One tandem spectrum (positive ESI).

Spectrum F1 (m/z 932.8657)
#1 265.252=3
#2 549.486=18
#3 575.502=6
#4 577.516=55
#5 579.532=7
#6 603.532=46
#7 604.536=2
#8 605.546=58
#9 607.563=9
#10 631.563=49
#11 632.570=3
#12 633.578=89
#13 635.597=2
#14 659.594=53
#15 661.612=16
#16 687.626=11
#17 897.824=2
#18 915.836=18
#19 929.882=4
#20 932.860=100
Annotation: triacylglycerol; TG 56:2; C59H110O6; [M+NH4]+. Only the total of carbons and double bonds is known. Retention 11.1 min.
Annotated peaks: 932.860 C59H114NO6+ (precursor); 915.836 C59H111O6+; 687.626 C45H83O4+; 661.612 C43H81O4+; 659.594 C43H79O4+; 633.578 C41H77O4+; 631.563 C41H75O4+; 607.563 C39H75O4+; 605.546 C39H73O4+; 603.532 C39H71O4+; 579.532 C37H71O4+; 577.516 C37H69O4+; 575.502 C37H67O4+; 549.486 C35H65O4+

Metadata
Organism: Homo sapiens
Sample: treatment: BSA-oleate; strain: HuH-7_Lok; medium: delipidated serum DMEM; genotype: PNPLA3 I148M variant overexpression; dose: 200 µM oleate for 24 h; material: HuH-7_Lok liver cell line cells
Data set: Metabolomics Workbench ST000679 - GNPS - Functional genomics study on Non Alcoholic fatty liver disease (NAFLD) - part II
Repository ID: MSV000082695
